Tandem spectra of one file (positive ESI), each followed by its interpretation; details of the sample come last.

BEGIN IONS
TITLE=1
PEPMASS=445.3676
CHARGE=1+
139.0754 100 C8H11O2+
69.0707 81 C5H9+
81.0706 64 C6H9+
95.0862 51 C7H11+
83.0862 48 C6H11+
55.0551 46 C4H7+
57.0708 40 C4H9+
93.0703 34 C7H9+
97.1018 31 C7H13+
445.3694 30 C29H49O3+ precursor
END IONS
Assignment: Ion formula C29H49O3+; adduct and structure open. Estimated probability 0.98. Collision energy 27.5.
Possible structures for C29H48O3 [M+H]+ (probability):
8% Cc1c(C)c2c(c(C=O)c1O)CCC(C)(CCCC(C)CCCC(C)CCCC(C)C)O2
4% CC(=CCC1=C(C)C(=O)C2(C)OC2(C)C1=O)CCCC(C)CCCC(C)CCCC(C)C
88% none of these

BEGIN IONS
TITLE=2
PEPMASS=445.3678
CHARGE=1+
139.0754 100 C8H11O2+
69.0707 87 C5H9+
57.0708 77 C4H9+
81.0706 62 C6H9+
83.0863 61 C6H11+
95.0861 58 C7H11+
137.0598 54 C8H9O2+
55.0551 52 C4H7+
71.0863 49 C5H11+
445.3689 45 C29H49O3+ precursor
END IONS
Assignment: Ion formula C29H49O3+; adduct and structure open. Estimated probability 0.98. Collision energy 27.5.
Possible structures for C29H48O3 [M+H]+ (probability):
6% CC(=CC(=O)c1c(C)c(O)c(C)c(C)c1O)CCCC(C)CCCC(C)CCCC(C)C
3% CC(=CCC1=C(C)C(=O)C2(C)OC2(C)C1=O)CCCC(C)CCCC(C)CCCC(C)C
3% Cc1c(C)c2c(c(C=O)c1O)CCC(C)(CCCC(C)CCCC(C)CCCC(C)C)O2
3% Cc1cc2c(c(C)c1O)C(=O)CC(C)(CCCC(C)CCCC(C)CCCCC(C)C)O2 (in silico)
85% none of these

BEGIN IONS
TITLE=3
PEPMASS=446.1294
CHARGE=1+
149.0235 100 C8H5O3+
163.0392 64 C9H7O3+
181.0498 38 C9H9O4+
85.0291 21 C4H5O2+
71.0500 10 C4H7O+
127.0393 8 C6H7O3+
129.0548 5 C6H9O3+
97.0289 5 C5H5O2+
81.0342 5 C5H5O+
109.0289 4 C6H5O2+
END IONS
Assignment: Likely formula C18H20O12 ([M+NH4]+, ion C18H24NO12+). Class: Carboxylic acids and derivatives. Estimated probability 0.99. Collision energy 27.5.
Possible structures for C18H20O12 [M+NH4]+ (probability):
16% COC(=O)c1ccccc1C(=O)OC1OC(COC(=O)CC(=O)O)C(O)C(O)C1O (in silico)
84% none of these

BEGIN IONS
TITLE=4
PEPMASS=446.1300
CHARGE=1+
85.0291 100 C4H5O2+
127.0393 80 C6H7O3+
105.0187 57 C3H5O4+
97.0290 47 C5H5O2+
145.0497 43 C6H9O4+
87.0084 34 C3H3O3+
69.0343 33 C4H5O+
109.0289 33 C6H5O2+
81.0342 31 C5H5O+
231.0502 25 C9H11O7+
END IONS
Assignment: Likely formula C18H20O12 ([M+NH4]+, ion C18H24NO12+). Estimated probability 0.97. Collision energy 27.5.

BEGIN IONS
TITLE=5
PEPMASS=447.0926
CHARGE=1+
343.0450 100 C17H11O8+
393.0609 34 C21H13O8+ loss of 3 H2O
313.0344 25 C16H9O7+
447.0924 20 C21H19O11+ precursor
411.0714 17 C21H15O9+ loss of 2 H2O
297.0396 13 C16H9O6+
153.0184 12 C7H5O4+
329.0294 10 C16H9O8+
369.0607 8 C19H13O8+ loss of C2H6O3
314.0419 7
END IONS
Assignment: Likely formula C21H18O11 ([M+H]+, ion C21H19O11+). Estimated probability 1.00. Collision energy 27.5.

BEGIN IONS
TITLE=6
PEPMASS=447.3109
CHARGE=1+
165.0913 100 C10H13O2+
151.0756 63 C9H11O2+
81.0706 20 C6H9+
95.0862 19 C7H11+
191.1069 15 C12H15O2+
177.0912 13 C11H13O2+
137.0963 12 C9H13O+
67.0551 12 C5H7+
163.0755 11 C10H11O2+
109.1017 11 C8H13+
END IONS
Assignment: Ion formula C27H43O5+; adduct and structure open. Estimated probability 0.96. Collision energy 27.5.

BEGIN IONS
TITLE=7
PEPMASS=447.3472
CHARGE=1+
167.0705 100 C9H11O3+
69.0708 40 C5H9+
447.3475 26 C28H47O4+ precursor
55.0552 23 C4H7+
83.0863 21 C6H11+
81.0706 19 C6H9+
95.0861 18 C7H11+
429.3372 17 C28H45O3+ loss of H2O
97.1018 13 C7H13+
109.1017 11 C8H13+
END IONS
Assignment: Ion formula C28H47O4+; adduct and structure open. Estimated probability 0.91. Collision energy 27.5.

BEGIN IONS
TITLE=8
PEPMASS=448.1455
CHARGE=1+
124.0396 100 C6H6NO2+
127.0393 47 C6H7O3+
286.0922 41 C12H16NO7+
106.0292 37 C6H4NO+
268.0819 30 C12H14NO6+
250.0713 26 C12H12NO5+
99.0446 24 C5H7O2+
109.0290 19 C6H5O2+
81.0342 16 C5H5O+
97.0290 14 C5H5O2+
END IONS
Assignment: Ion formula C18H26NO12+; adduct and structure open. Estimated probability 1.00. Collision energy 27.5.

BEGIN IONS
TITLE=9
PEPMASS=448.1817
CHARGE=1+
73.0292 100 C3H5O2+
85.0291 95 C4H5O2+
97.0289 82 C5H5O2+
115.0395 60 C5H7O3+
69.0344 59 C4H5O+
57.0344 50 C3H5O+
145.0497 40 C6H9O4+
127.0391 31 C6H7O3+
133.0497 22 C5H9O4+
61.0292 21 C2H5O2+
END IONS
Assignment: Likely formula C19H26O11 ([M+NH4]+, ion C19H30NO11+). Estimated probability 0.99. Collision energy 27.5.
Possible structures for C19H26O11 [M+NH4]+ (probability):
8% O=C(Cc1ccccc1)OC1OC(COC2OCC(O)C(O)C2O)C(O)C(O)C1O (in silico)
3% Cc1ccccc1C(=O)OC1OC(COC2OCC(O)C(O)C2O)C(O)C(O)C1O (in silico)
89% none of these

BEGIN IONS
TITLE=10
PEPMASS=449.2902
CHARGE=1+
91.0549 100 C7H7+
105.0704 69 C8H9+
131.0858 67 C10H11+
81.0706 65 C6H9+
67.0551 62 C5H7+
93.0706 58 C7H9+
79.0550 51 C6H7+
117.0703 51 C9H9+
95.0862 48 C7H11+
119.0859 38 C9H11+
END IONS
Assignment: Ion formula C26H41O6+; adduct and structure open. Estimated probability 0.99. Collision energy 27.5.

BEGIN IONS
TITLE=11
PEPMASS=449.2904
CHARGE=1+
67.0551 100 C5H7+
81.0707 92 C6H9+
93.0705 86 C7H9+
79.0550 81 C6H7+
449.2909 73 C26H41O6+ precursor
135.1171 54 C10H15+
107.0861 51 C8H11+
91.0548 36 C7H7+
149.1328 32 C11H17+
69.0708 31 C5H9+
END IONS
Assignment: Ion formula C26H41O6+; adduct and structure open. Estimated probability 0.99. Collision energy 27.5.

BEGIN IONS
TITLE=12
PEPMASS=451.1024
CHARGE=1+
451.1027 100 C18H12FN10O4+ precursor
287.0551 97
391.0811 55 C16H8FN10O2+ loss of C2H4O2
121.0288 29 C7H5O2+
433.0921 26 C18H10FN10O3+ loss of H2O
331.0450 16
123.0444 15 C7H7O2+
70.0660 15
147.0441 10 C9H7O2+
313.0709 7
END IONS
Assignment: Formula only (level 4): C18H11FN10O4, [M+H]+. Collision energy 27.5.

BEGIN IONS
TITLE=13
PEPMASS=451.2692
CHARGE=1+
147.0442 100 C9H7O2+
119.0495 26 C8H7O+
91.0549 13 C7H7+
433.2591 4 C25H37O6+ loss of H2O
END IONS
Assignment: Likely formula C25H38O7 ([M+H]+, ion C25H39O7+). Class: Cinnamic acids and derivatives. Estimated probability 0.72. Collision energy 27.5.

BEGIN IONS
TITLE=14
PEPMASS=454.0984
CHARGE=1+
206.0450 100 C10H8NO4+
178.0501 56 C9H8NO3+
132.0445 7 C8H6NO+
100.1126 6
127.0393 5 C6H7O3+
227.1756 5
81.0343 4
85.0292 4
69.0344 3
109.0289 3
END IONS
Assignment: Ion formula C19H20NO12+; adduct and structure open. Estimated probability 0.99. Collision energy 27.5.

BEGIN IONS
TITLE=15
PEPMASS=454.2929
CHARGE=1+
313.2738 100 C19H37O3+
57.0708 23 C4H9+
62.0609 23 C2H8NO+
71.0864 16 C5H11+
282.2795 11 C18H36NO+
95.0860 8 C7H11+
85.1019 8 C6H13+
81.0706 7 C6H9+
98.9848 7 H4O4P+
393.2413 7 C19H38O6P+ loss of C2H7NO
END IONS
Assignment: lysophosphatidylethanolamine; LPE 16:0; C21H44NO7P; [M+H]+. Branching and the place of the chain on the backbone are not determined. Collision energy 27.5.

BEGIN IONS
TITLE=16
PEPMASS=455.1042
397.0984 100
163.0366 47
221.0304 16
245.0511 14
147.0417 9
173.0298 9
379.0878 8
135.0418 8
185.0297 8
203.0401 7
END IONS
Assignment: No confident match or formula. Collision energy 27.5.

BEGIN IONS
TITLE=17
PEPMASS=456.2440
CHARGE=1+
59.0501 100 C3H7O+
191.1644 61 C10H23O3+
115.1121 33 C7H15O+
85.0291 17 C4H5O2+
57.0707 13 C4H9+
87.0083 9 C3H3O3+
69.0345 7 C4H5O+
127.0392 7 C6H7O3+
105.0186 5 C3H5O4+
173.1539 5 C10H21O2+
END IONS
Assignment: Likely formula C19H34O11 ([M+NH4]+, ion C19H38NO11+). Class: Fatty Acyls. Estimated probability 0.98. Collision energy 27.5.

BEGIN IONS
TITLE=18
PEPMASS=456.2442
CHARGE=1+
59.0501 100 C3H7O+
191.1644 52 C10H23O3+
115.1122 30 C7H15O+
85.0291 18 C4H5O2+
57.0708 14 C4H9+
127.0392 10 C6H7O3+
87.0084 8 C3H3O3+
105.0188 8 C3H5O4+
69.0343 7 C4H5O+
81.0341 7 C5H5O+
END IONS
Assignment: Likely formula C19H34O11 ([M+NH4]+, ion C19H38NO11+). Class: Fatty Acyls. Estimated probability 0.99. Collision energy 27.5.

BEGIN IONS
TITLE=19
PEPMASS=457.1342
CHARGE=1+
163.0392 100 C9H7O3+
189.0549 58 C11H9O3+
147.0442 48 C9H7O2+
161.0600 47 C10H9O2+
213.0550 40 C13H9O3+
235.0603 31 C12H11O5+
259.0599 31
231.0654 29 C13H11O4+
295.0825 27 C14H15O7+
193.0496 27 C10H9O4+
END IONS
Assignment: Ion formula C20H25O12+; adduct and structure open. Estimated probability 0.94. Collision energy 27.5.

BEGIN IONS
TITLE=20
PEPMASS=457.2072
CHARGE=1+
191.1432 100 C13H19O+
209.1539 34 C13H21O2+
173.1327 30 C13H17+
107.0861 20 C8H11+
69.0343 17 C4H5O+
95.0861 16 C7H11+
135.0806 16 C9H11O+
165.0911 14 C10H13O2+
121.1016 14 C9H13+
109.1016 12 C8H13+
END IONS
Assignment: Ion formula C22H33O10+; adduct and structure open. Estimated probability 0.99. Collision energy 27.5.

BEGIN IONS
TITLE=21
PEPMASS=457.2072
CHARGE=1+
85.0291 100 C4H5O2+
209.1538 56 C13H21O2+
133.1014 43 C10H13+
81.0342 28 C5H5O+
457.2057 27 C22H33O10+ precursor
191.1434 20 C13H19O+
127.0393 13 C6H7O3+
121.1016 13 C9H13+
109.0288 12 C6H5O2+
107.0860 12 C8H11+
END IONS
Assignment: Ion formula C22H33O10+; adduct and structure open. Estimated probability 0.99. Collision energy 27.5.

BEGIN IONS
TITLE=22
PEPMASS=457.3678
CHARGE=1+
149.0963 100 C10H13O+
271.2057 83 C19H27O+
439.3573 40 C30H47O2+ loss of H2O
95.0861 25 C7H11+
301.2165 25 C20H29O2+
81.0707 22 C6H9+
109.1016 18 C8H13+
207.1379 17 C13H19O2+
93.0704 16 C7H9+
147.1169 16 C11H15+
END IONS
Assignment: Likely formula C30H48O3 ([M+H]+, ion C30H49O3+). Estimated probability 0.84. Collision energy 27.5.

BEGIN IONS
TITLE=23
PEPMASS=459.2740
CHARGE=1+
215.1433 100 C15H19O+
459.2748 97 C27H39O6+ precursor
441.2635 69
117.0703 68 C9H9+
55.0552 67 C4H7+
97.1018 55 C7H13+
79.0550 52 C6H7+
67.0551 51 C5H7+
91.0549 48 C7H7+
131.0856 45 C10H11+
END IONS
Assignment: Ion formula C27H39O6+; adduct and structure open. Estimated probability 0.95. Collision energy 27.5.

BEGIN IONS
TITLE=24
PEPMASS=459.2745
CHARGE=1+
459.2747 100 C27H39O6+ precursor
55.0552 89 C4H7+
79.0550 74 C6H7+
67.0551 74 C5H7+
97.1018 71 C7H13+
91.0549 60 C7H7+
81.0707 57 C6H9+
125.0964 57 C8H13O+
105.0704 51 C8H9+
117.0704 44 C9H9+
END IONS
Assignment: Ion formula C27H39O6+; adduct and structure open. Estimated probability 0.95. Collision energy 27.5.

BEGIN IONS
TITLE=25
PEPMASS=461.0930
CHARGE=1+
127.0393 100 C6H7O3+
85.0291 77 C4H5O2+
81.0342 56 C5H5O+
109.0289 46 C6H5O2+
69.0343 46 C4H5O+
97.0289 24 C5H5O2+
87.0082 23 C3H3O3+
99.0447 22 C5H7O2+
177.1641 19
213.0398 16 C9H9O6+
END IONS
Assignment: Ion formula probably C18H21O14+. Estimated probability 0.75. Collision energy 27.5.

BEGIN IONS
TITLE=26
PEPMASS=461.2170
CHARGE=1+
127.0393 100 C6H7O3+
335.1855 48 C19H27O5+
293.1748 15 C17H25O4+
81.0706 11 C6H9+
95.0861 9 C7H11+
111.0081 9 C5H3O3+
93.0705 7 C7H9+
55.0551 7 C4H7+
83.0863 6 C6H11+
67.0551 6 C5H7+
END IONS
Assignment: Likely formula C25H32O8 ([M+H]+, ion C25H33O8+). Estimated probability 0.97. Collision energy 27.5.
Possible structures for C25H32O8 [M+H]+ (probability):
13% O=C(CCCCCCCCCCCC(=O)Cc1cc(O)cc(=O)o1)Cc1cc(O)cc(=O)o1 (in silico)
10% bis(3,5-dihydroxyphenyl) tridecanedioate, O=C(CCCCCCCCCCCC(=O)Oc1cc(O)cc(O)c1)Oc1cc(O)cc(O)c1
77% none of these

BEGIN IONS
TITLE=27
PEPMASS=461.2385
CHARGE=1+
177.1640 100 C13H21+
195.1746 46 C13H23O+
121.1014 44 C9H13+
95.0862 33 C7H11+
125.0963 33 C8H13O+
213.1853 30 C13H25O2+
107.0860 27 C8H11+
69.0707 22 C5H9+
137.1327 19 C10H17+
81.0706 18 C6H9+
END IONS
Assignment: Ion formula C22H37O10+; adduct and structure open. Estimated probability 1.00. Collision energy 27.5.

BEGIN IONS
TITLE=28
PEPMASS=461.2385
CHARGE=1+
177.1640 100 C13H21+
195.1746 46 C13H23O+
121.1014 44 C9H13+
95.0862 33 C7H11+
125.0963 33 C8H13O+
213.1853 30 C13H25O2+
107.0860 27 C8H11+
69.0707 22 C5H9+
137.1327 19 C10H17+
81.0706 18 C6H9+
END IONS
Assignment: Ion formula C22H37O10+; adduct and structure open. Estimated probability 1.00. Collision energy 27.5.

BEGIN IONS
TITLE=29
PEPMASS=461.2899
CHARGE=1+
79.0549 100 C6H7+
93.0705 90 C7H9+
67.0551 86 C5H7+
91.0548 78 C7H7+
461.2905 61 C27H41O6+ precursor
81.0706 58 C6H9+
107.0860 45 C8H11+
105.0704 42 C8H9+
135.1170 40 C10H15+
95.0861 32 C7H11+
END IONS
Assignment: Ion formula C27H41O6+; adduct and structure open. Estimated probability 0.97. Collision energy 27.5.

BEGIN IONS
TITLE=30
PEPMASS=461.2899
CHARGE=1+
147.0441 100 C9H7O2+
119.0495 21 C8H7O+
91.0548 8 C7H7+
END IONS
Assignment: Ion formula C27H41O6+; adduct and structure open. Estimated probability 0.99. Collision energy 27.5.

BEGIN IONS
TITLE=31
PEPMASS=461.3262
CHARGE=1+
165.0912 100 C10H13O2+
151.0754 12 C9H11O2+
137.0961 10 C9H13O+
95.0861 10 C7H11+
81.0706 9 C6H9+
109.1015 7 C8H13+
67.0551 6 C5H7+
205.1225 6 C13H17O2+
119.0858 5 C9H11+
191.1068 5 C12H15O2+
END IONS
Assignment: Ion formula C28H45O5+; adduct and structure open. Estimated probability 0.99. Collision energy 27.5.
Possible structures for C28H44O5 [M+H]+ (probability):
10% Cc1c(C)c2c(c(C)c1OC(=O)CCC(=O)O)CCC(C)(CCCC(C)CCCC(C)C)O2
4% Cc1c(C)c2c(c(C)c1O)CCC(C)(CCCC(C)CCCC(C)CCCC(=O)C(=O)O)O2 (in silico)
4% Cc1c(C)c(C(CC(=O)O)C(=O)O)c(C)c2c1OC(C)(CCCC(C)CCCC(C)C)CC2
82% none of these

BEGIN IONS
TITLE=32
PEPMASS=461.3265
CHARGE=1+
151.0756 100 C9H11O2+
95.0862 25 C7H11+
165.0914 20 C10H13O2+
81.0707 17 C6H9+
123.0808 15 C8H11O+
191.1069 15 C12H15O2+
67.0552 13 C5H7+
109.1017 10 C8H13+
93.0706 8 C7H9+
55.0551 8 C4H7+
END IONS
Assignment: Ion formula C28H45O5+; adduct and structure open. Class: Prenol lipids. Estimated probability 1.00. Collision energy 27.5.

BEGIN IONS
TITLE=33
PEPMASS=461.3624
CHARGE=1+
137.0598 100 C8H9O2+
81.0706 90 C6H9+
173.0963 76 C12H13O+
95.0861 71 C7H11+
57.0708 69 C4H9+
383.3310 68 C27H43O+ loss of C2H6O3
69.0707 62 C5H9+
187.1118 57 C13H15O+
401.3416 48 C27H45O2+ loss of C2H4O2
71.0863 46 C5H11+
END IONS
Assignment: Ion formula C29H49O4+; adduct and structure open. Estimated probability 0.92. Collision energy 27.5.

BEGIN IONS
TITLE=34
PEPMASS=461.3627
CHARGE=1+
137.0598 100 C8H9O2+
81.0706 93 C6H9+
173.0963 79 C12H13O+
95.0862 76 C7H11+
187.1119 64 C13H15O+
383.3309 63 C27H43O+ loss of C2H6O3
401.3418 60 C27H45O2+ loss of C2H4O2
57.0708 59 C4H9+
69.0707 58 C5H9+
71.0863 47 C5H11+
END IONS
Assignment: Ion formula C29H49O4+; adduct and structure open. Estimated probability 0.92. Collision energy 27.5.

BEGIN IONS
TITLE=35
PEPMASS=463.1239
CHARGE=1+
215.0704 100 C13H11O3+
137.0235 93 C7H5O3+
105.0340 28 C7H5O+
85.0291 11 C4H5O2+
127.0393 10 C6H7O3+
81.0342 8 C5H5O+
109.0288 5 C6H5O2+
69.0344 4
159.0290 4
145.0497 4
END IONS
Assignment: Ion formula C22H23O11+; adduct and structure open. Class: Benzene and substituted derivatives. Estimated probability 0.99. Collision energy 27.5.

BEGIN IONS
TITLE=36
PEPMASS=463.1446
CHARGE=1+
169.0499 100 C8H9O4+
343.0449 36
193.0502 30 C10H9O4+
211.0602 25 C10H11O5+
151.0391 17 C8H7O3+
85.0291 15 C4H5O2+
265.0708 14 C13H13O6+
181.0494 13 C9H9O4+
97.0290 10 C5H5O2+
419.1877 10
END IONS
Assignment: Likely formula C19H26O13 ([M+H]+, ion C19H27O13+). Estimated probability 0.99. Collision energy 27.5.
Possible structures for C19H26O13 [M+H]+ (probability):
11% CC(=O)c1c(O)cc(OC2OC(COC3OCC(O)(CO)C3O)C(O)C(O)C2O)cc1O (in silico)
5% CC(=O)c1c(O)cc(O)cc1OC1OC(COC2OCC(O)(CO)C2O)C(O)C(O)C1O (in silico)
4% CC(=O)c1c(O)cc(O)cc1OC1OC(COC2OCC(O)C(O)C2O)C(O)C(O)C1O (in silico)
80% none of these

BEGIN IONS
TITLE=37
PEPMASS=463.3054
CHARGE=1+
81.0706 100 C6H9+
67.0551 82 C5H7+
93.0705 79 C7H9+
463.3067 60 C27H43O6+ precursor
79.0550 54 C6H7+
149.1326 51 C11H17+
107.0860 39 C8H11+
69.0707 32 C5H9+
91.0548 29 C7H7+
95.0861 29 C7H11+
END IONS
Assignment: Ion formula C27H43O6+; adduct and structure open. Estimated probability 0.95. Collision energy 27.5.

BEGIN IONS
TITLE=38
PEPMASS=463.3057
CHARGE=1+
81.0706 100 C6H9+
67.0551 77 C5H7+
463.3060 69 C27H43O6+ precursor
93.0705 66 C7H9+
79.0550 54 C6H7+
107.0860 46 C8H11+
149.1327 39 C11H17+
91.0549 33 C7H7+
95.0861 26 C7H11+
69.0707 25 C5H9+
END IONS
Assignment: Ion formula C27H43O6+; adduct and structure open. Estimated probability 0.95. Collision energy 27.5.

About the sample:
Species named by the depositors: Nephrolepis auriculata
Acquired on: Q Exactive
Dataset: Reference metabolome of Nephrolepis auriculata, several tissues, redundant spectra removed
